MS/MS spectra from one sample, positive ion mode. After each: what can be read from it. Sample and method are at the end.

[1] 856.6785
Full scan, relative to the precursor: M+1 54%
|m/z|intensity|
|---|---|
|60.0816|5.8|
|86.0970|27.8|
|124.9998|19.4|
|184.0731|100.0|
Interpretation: Composition C49H95NO8P+; not identified further. Likely class: Glycerophospholipids. Eluted at 839 s. Energy setting: 40.
Peaks: 60.0816 C3H10N+; 86.0970 C5H12N+; 124.9998 C2H6O4P+; 184.0731 C5H15NO4P+

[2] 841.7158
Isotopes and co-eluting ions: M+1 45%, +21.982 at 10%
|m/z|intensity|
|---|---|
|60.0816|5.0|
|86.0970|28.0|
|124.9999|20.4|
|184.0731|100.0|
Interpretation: Level 3: SM 44:2;O2 | C49H97N2O6P | [M+H]+. Sum composition; the individual chains are not resolved. Eluted at 840 s. Energy setting: 40.
Peaks: 60.0816 C3H10N+; 86.0970 C5H12N+; 124.9999 C2H6O4P+; 184.0731 C5H15NO4P+

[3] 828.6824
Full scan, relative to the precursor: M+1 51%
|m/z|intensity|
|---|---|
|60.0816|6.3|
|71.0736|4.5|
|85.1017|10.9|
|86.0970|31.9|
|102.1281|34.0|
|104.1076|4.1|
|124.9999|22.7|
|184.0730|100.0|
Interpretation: Level 3: PC O-40:2 | C48H94NO7P | [M+H]+. Eluted at 843 s. Energy setting: 40.
Peaks: 60.0816 C3H10N+; 85.1017 C6H13+; 86.0970 C5H12N+; 102.1281 C6H16N+; 104.1076 C5H14NO+; 124.9999 C2H6O4P+; 184.0730 C5H15NO4P+

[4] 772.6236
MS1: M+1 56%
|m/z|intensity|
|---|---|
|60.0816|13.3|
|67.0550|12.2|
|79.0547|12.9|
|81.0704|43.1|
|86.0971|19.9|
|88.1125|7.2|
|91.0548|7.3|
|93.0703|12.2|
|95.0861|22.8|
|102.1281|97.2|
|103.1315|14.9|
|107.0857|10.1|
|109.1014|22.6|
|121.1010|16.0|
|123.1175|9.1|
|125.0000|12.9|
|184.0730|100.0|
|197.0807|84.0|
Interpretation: ether phosphatidylcholine; PC O-36:2; C44H86NO7P; [M+H]+. Sum composition; the individual chains are not resolved. Eluted at 844 s. Energy setting: 40.
Peaks: 60.0816 C3H10N+; 67.0550 C5H7+; 79.0547 C6H7+; 81.0704 C6H9+; 86.0971 C5H12N+; 88.1125 C5H14N+; 91.0548 C7H7+; 93.0703 C7H9+; 95.0861 C7H11+; 102.1281 C6H16N+; 107.0857 C8H11+; 109.1014 C8H13+; 121.1010 C9H13+; 123.1175 C9H15+; 125.0000 C2H6O4P+; 184.0730 C5H15NO4P+; 197.0807 C10H13O4+

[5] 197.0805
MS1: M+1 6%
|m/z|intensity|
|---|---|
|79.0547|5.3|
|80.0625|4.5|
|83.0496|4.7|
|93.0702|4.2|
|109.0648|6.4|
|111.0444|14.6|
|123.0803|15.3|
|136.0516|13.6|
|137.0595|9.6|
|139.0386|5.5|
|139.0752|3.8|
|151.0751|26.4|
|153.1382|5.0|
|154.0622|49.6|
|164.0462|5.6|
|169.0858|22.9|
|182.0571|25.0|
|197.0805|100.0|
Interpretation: Composition C10H13O4+; not identified further. Eluted at 844 s. Energy setting: 40.
Peaks: 79.0547 C6H7+; 83.0496 C5H7O+; 93.0702 C7H9+; 109.0648 C7H9O+ (C3H4O3 lost); 111.0444 C6H7O2+ (C4H6O2 lost); 123.0803 C8H11O+ (C2H2O3 lost); 136.0516 C8H8O2+•; 137.0595 C8H9O2+ (C2H4O2 lost); 139.0386 C7H7O3+ (C3H6O lost); 139.0752 C8H11O2+ (C2H2O2 lost); 151.0751 C9H11O2+ (CH2O2 lost); 154.0622 C8H10O3+•; 169.0858 C9H13O3+ (CO lost); 182.0571 C9H10O4+•; 197.0805 precursor

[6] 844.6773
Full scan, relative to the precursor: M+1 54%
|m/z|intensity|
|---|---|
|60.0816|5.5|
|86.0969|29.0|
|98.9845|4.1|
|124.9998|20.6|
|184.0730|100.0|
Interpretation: Fragments are those of a phosphatidylcholine. Mass fits PC 40:1, C48H94NO8P, as [M+H]+. Only the total of carbons and double bonds is known. Eluted at 845 s. Energy setting: 40.
Peaks: 60.0816 C3H10N+; 86.0969 C5H12N+; 98.9845 H4O4P+; 124.9998 C2H6O4P+; 184.0730 C5H15NO4P+

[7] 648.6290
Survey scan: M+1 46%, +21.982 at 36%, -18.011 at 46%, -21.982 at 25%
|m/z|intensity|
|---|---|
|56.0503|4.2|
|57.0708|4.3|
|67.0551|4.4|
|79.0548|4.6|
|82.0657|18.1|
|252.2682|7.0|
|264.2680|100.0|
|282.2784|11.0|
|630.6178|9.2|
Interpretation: Level 3: Cer 18:1;O2/24:1 | C42H81NO3 | [M+H]+. Eluted at 846 s. Energy setting: 40.
Peaks: 56.0503 C3H6N+; 57.0708 C4H9+; 67.0551 C5H7+; 79.0548 C6H7+; 82.0657 C5H8N+; 252.2682 C17H34N+; 264.2680 C18H34N+; 630.6178 C42H80NO2+ (H2O lost)

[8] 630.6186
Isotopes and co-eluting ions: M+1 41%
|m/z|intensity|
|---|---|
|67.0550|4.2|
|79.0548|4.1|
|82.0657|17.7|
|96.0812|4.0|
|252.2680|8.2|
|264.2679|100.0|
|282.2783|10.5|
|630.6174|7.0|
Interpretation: Composition C42H80NO2+; not identified further. Eluted at 847 s. Energy setting: 40.
Peaks: 67.0550 C5H7+; 79.0548 C6H7+; 82.0657 C5H8N+; 96.0812 C6H10N+; 252.2680 C17H34N+; 264.2679 C18H34N+; 630.6174 precursor

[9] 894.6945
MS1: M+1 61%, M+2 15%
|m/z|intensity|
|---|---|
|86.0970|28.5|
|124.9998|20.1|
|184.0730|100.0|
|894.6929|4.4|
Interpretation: Level 3: PC 44:4 | C52H96NO8P | [M+H]+. Eluted at 847 s. Energy setting: 40.
Peaks: 86.0970 C5H12N+; 124.9998 C2H6O4P+; 184.0730 C5H15NO4P+; 894.6929 precursor

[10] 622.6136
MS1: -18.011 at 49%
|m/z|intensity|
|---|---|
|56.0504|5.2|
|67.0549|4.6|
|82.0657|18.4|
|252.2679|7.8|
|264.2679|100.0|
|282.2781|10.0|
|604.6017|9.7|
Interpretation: Fragments are those of a ceramide. Mass fits Cer 18:1;O2/22:0, C40H79NO3, as [M+H]+. Eluted at 848 s. Energy setting: 40.
Peaks: 56.0504 C3H6N+; 67.0549 C5H7+; 82.0657 C5H8N+; 264.2679 C18H34N+; 604.6017 C40H78NO2+ (H2O lost)

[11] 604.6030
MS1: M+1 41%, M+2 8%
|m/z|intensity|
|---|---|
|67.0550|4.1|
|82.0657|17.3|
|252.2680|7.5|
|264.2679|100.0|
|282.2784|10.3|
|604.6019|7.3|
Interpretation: Composition C40H78NO2+; not identified further. Eluted at 848 s. Energy setting: 40.
Peaks: 67.0550 C5H7+; 82.0657 C5H8N+; 252.2680 C17H34N+; 264.2679 C18H34N+; 604.6019 precursor

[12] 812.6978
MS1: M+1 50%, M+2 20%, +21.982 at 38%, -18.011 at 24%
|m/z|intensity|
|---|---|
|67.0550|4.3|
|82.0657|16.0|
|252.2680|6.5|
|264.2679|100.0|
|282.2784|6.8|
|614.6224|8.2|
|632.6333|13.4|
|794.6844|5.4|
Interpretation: hexosylceramide; HexCer 18:1;O2/24:0; C48H93NO8; [M+H]+. Eluted at 850 s. Energy setting: 40.
Peaks: 67.0550 C5H7+; 82.0657 C5H8N+; 252.2680 C17H34N+; 264.2679 C18H34N+; 282.2784 C18H36NO+; 614.6224 C42H80NO+; 632.6333 C42H82NO2+

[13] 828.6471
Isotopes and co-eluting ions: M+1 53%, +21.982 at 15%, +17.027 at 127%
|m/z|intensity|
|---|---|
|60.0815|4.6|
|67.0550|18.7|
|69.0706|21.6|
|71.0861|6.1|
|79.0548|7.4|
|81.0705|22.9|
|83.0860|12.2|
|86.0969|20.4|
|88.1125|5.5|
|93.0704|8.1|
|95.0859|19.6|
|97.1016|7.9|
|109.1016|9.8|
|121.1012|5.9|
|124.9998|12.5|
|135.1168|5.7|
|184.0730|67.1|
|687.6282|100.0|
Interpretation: Composition C47H91NO8P+; not identified further. Eluted at 850 s. Energy setting: 40.
Peaks: 60.0815 C3H10N+; 67.0550 C5H7+; 69.0706 C5H9+; 71.0861 C5H11+; 79.0548 C6H7+; 81.0705 C6H9+; 83.0860 C6H11+; 86.0969 C5H12N+; 88.1125 C5H14N+; 93.0704 C7H9+; 95.0859 C7H11+; 97.1016 C7H13+; 109.1016 C8H13+; 121.1012 C9H13+; 124.9998 C2H6O4P+; 135.1168 C10H15+; 184.0730 C5H15NO4P+; 687.6282 C45H83O4+

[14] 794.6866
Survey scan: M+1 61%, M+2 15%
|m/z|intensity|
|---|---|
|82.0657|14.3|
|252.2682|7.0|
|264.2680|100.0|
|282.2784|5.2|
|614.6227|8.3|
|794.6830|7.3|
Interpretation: Ion C48H92NO7+, likely [M+H-H2O]+ of C48H93NO8; structure open. Eluted at 852 s. Energy setting: 40.
Peaks: 82.0657 C5H8N+; 252.2682 C17H34N+; 264.2680 C18H34N+; 282.2784 C18H36NO+; 614.6227 C42H80NO+; 794.6830 precursor

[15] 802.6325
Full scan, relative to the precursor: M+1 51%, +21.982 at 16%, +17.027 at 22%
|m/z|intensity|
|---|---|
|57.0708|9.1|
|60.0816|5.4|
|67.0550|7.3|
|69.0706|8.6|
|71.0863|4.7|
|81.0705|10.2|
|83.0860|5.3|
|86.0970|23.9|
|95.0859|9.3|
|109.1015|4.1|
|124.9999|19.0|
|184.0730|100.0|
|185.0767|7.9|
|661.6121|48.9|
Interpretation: Composition C45H89NO8P+; not identified further. Eluted at 852 s. Energy setting: 40.
Peaks: 57.0708 C4H9+; 60.0816 C3H10N+; 67.0550 C5H7+; 69.0706 C5H9+; 71.0863 C5H11+; 81.0705 C6H9+; 83.0860 C6H11+; 86.0970 C5H12N+; 95.0859 C7H11+; 109.1015 C8H13+; 124.9999 C2H6O4P+; 184.0730 C5H15NO4P+; 661.6121 C43H81O4+

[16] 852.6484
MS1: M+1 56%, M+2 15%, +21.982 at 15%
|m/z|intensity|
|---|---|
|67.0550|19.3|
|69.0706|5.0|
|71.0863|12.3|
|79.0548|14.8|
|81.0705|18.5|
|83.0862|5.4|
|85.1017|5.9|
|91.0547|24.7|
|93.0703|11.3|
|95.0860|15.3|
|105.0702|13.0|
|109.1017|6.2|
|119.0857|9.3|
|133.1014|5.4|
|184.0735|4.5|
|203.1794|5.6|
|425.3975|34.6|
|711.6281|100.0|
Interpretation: Fragments are those of a phosphatidylethanolamine. Mass fits PE 44:4, C49H90NO8P, as [M+H]+. Eluted at 853 s. Energy setting: 40.
Peaks: 67.0550 C5H7+; 69.0706 C5H9+; 71.0863 C5H11+; 79.0548 C6H7+; 81.0705 C6H9+; 83.0862 C6H11+; 85.1017 C6H13+; 91.0547 C7H7+; 93.0703 C7H9+; 95.0860 C7H11+; 105.0702 C8H9+; 109.1017 C8H13+; 119.0857 C9H11+; 133.1014 C10H13+; 203.1794 C15H23+; 711.6281 C47H83O4+

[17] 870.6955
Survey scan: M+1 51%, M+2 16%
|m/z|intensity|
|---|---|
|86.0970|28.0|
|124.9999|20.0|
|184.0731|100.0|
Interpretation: phosphatidylcholine; PC 42:2; C50H96NO8P; [M+H]+. Eluted at 859 s. Energy setting: 40.
Peaks: 86.0970 C5H12N+; 124.9999 C2H6O4P+; 184.0731 C5H15NO4P+

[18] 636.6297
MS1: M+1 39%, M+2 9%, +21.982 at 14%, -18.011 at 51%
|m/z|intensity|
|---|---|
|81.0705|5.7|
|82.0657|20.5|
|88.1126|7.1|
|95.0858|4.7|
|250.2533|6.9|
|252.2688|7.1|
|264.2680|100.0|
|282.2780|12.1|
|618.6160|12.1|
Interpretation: [M+H]+ of Cer 18:1;O2/23:0, C41H81NO3 (rule-based lipid annotation). Eluted at 861 s. Energy setting: 40.
Peaks: 81.0705 C6H9+; 82.0657 C5H8N+; 88.1126 C5H14N+; 95.0858 C7H11+; 250.2533 C17H32N+; 252.2688 C17H34N+; 264.2680 C18H34N+

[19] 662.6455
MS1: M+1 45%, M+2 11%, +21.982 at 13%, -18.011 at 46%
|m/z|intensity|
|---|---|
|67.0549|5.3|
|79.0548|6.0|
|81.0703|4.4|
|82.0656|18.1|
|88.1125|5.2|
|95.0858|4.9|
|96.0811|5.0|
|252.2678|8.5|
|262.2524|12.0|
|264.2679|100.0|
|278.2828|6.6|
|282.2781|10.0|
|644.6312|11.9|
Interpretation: ceramide; Cer 18:1;O2/25:1; C43H83NO3; [M+H]+. Eluted at 863 s. Energy setting: 40.
Peaks: 67.0549 C5H7+; 79.0548 C6H7+; 81.0703 C6H9+; 82.0656 C5H8N+; 88.1125 C5H14N+; 95.0858 C7H11+; 96.0811 C6H10N+; 262.2524 C18H32N+; 264.2679 C18H34N+

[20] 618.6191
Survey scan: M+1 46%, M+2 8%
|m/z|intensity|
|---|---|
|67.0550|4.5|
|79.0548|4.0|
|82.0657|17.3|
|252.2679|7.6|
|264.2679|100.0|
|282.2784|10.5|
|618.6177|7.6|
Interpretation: Level 3: Cer 18:1;O2/23:0 | C41H81NO3 | [M+H-H2O]+. Eluted at 864 s. Energy setting: 40.
Peaks: 67.0550 C5H7+; 79.0548 C6H7+; 82.0657 C5H8N+; 252.2679 C17H34N+; 264.2679 C18H34N+; 618.6177 precursor

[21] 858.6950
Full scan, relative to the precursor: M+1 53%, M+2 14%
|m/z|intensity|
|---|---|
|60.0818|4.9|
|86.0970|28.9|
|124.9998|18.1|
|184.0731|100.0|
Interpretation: Level 3: PC 41:1 | C49H96NO8P | [M+H]+. Sum composition; the individual chains are not resolved. Eluted at 864 s. Energy setting: 40.
Peaks: 60.0818 C3H10N+; 86.0970 C5H12N+; 124.9998 C2H6O4P+; 184.0731 C5H15NO4P+

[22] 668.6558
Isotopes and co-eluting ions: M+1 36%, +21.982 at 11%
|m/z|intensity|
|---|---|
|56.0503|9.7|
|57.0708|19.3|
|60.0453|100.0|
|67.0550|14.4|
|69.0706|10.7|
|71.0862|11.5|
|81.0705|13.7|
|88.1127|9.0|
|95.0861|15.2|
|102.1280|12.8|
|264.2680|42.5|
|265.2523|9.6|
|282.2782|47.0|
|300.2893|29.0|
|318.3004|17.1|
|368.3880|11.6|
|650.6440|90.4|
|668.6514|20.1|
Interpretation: Ion C42H86NO4+, likely [M+H]+ of C42H85NO4; structure open. Eluted at 864 s. Energy setting: 40.
Peaks: 56.0503 C3H6N+; 57.0708 C4H9+; 60.0453 C2H6NO+; 67.0550 C5H7+; 69.0706 C5H9+; 71.0862 C5H11+; 81.0705 C6H9+; 88.1127 C5H14N+; 95.0861 C7H11+; 102.1280 C6H16N+; 264.2680 C18H34N+; 265.2523 C18H33O+; 300.2893 C18H38NO2+; 318.3004 C18H40NO3+; 368.3880 C24H50NO+; 650.6440 C42H84NO3+ (H2O lost); 668.6514 precursor

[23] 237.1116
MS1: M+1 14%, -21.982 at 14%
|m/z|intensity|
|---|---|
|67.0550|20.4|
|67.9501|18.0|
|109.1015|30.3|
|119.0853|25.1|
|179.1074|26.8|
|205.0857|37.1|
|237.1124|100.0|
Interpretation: Best ion formula, uncertain: C13H17O4+. Eluted at 869 s. Energy setting: 40.
Peaks: 67.0550 C5H7+; 109.1015 C8H13+; 119.0853 C9H11+; 179.1074 C11H15O2+ (C2H2O2 lost); 205.0857 C12H13O3+ (CH4O lost); 237.1124 precursor

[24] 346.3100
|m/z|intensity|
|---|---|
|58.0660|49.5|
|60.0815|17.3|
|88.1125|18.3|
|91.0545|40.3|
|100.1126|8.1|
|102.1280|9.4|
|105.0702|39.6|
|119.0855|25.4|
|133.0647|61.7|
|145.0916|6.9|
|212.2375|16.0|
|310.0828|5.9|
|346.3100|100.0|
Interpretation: Composition C23H40NO+; not identified further. Eluted at 872 s. Energy setting: 40.
Peaks: 58.0660 C3H8N+; 60.0815 C3H10N+; 88.1125 C5H14N+; 91.0545 C7H7+; 100.1126 C6H14N+; 102.1280 C6H16N+; 105.0702 C8H9+; 119.0855 C9H11+; 133.0647 C9H9O+; 212.2375 C14H30N+; 346.3100 precursor

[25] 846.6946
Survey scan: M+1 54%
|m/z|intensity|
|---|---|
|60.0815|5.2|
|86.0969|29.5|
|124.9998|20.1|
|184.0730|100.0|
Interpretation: Level 3: PC 40:0 | C48H96NO8P | [M+H]+. Eluted at 873 s. Energy setting: 40.
Peaks: 60.0815 C3H10N+; 86.0969 C5H12N+; 124.9998 C2H6O4P+; 184.0730 C5H15NO4P+

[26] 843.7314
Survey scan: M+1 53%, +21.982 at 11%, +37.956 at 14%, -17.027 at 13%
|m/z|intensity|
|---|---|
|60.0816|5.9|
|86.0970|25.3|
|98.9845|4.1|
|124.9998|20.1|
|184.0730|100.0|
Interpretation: SM 44:1;O2, C49H99N2O6P, [M+H]+; sphingomyelin by its class-specific fragments. Eluted at 873 s. Energy setting: 40.
Peaks: 60.0816 C3H10N+; 86.0970 C5H12N+; 98.9845 H4O4P+; 124.9998 C2H6O4P+; 184.0730 C5H15NO4P+

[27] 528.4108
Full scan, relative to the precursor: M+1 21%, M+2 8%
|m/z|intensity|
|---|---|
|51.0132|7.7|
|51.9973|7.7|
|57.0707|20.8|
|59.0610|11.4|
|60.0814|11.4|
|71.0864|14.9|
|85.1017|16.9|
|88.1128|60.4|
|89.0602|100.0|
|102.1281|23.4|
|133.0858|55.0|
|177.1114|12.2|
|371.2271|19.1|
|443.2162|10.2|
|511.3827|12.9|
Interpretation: Composition C26H58NO9+; not identified further. Eluted at 874 s. Energy setting: 40.
Peaks: 57.0707 C4H9+; 71.0864 C5H11+; 85.1017 C6H13+; 89.0602 C4H9O2+; 133.0858 C6H13O3+; 371.2271 C16H35O9+

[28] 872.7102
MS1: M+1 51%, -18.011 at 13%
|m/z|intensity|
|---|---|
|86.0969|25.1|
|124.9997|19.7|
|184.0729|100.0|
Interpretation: phosphatidylcholine; PC 42:1; C50H98NO8P; [M+H]+. Eluted at 875 s. Energy setting: 40.
Peaks: 86.0969 C5H12N+; 124.9997 C2H6O4P+; 184.0729 C5H15NO4P+

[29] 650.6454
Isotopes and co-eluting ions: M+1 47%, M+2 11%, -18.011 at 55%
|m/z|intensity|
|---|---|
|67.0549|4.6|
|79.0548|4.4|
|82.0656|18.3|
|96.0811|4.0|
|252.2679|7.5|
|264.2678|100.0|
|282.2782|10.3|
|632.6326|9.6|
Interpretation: Level 3: Cer 18:1;O2/24:0 | C42H83NO3 | [M+H]+. Eluted at 878 s. Energy setting: 40.
Peaks: 67.0549 C5H7+; 79.0548 C6H7+; 82.0656 C5H8N+; 96.0811 C6H10N+; 632.6326 C42H82NO2+ (H2O lost)

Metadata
Sample origin: Mus musculus
Mass spectrometer: Thermo Q Exactive Plus Orbitrap
Method: positive ion mode, reversed phase C18
Material: heart
Genotype: Fgf21 floxed control (wild type)
Time: 2 weeks post-surgery
Treatment: transverse aortic constriction
Dataset: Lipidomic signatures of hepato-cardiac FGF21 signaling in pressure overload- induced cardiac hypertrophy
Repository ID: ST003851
